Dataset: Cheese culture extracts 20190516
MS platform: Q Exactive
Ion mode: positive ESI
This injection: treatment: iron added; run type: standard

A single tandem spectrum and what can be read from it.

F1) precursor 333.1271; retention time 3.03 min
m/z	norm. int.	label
80.9483	43
118.0653	200	C8H8N+
126.0376	77	C6H8NS+
130.0653	999	C9H8N+
131.0690	66
144.0481	538	C6H10NOS+ loss of C11H11NO2
144.0809	494	C10H10N+ loss of C7H11NO3S
145.0851	51
172.0760	740	C11H10NO+ loss of C6H11NO2S
190.0864	586	C11H12NO2+ loss of C6H9NOS

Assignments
F1 (333.1271): Ion C17H21N2O3S+; neutral C17H20N2O3S, RDBE 9; structure open.
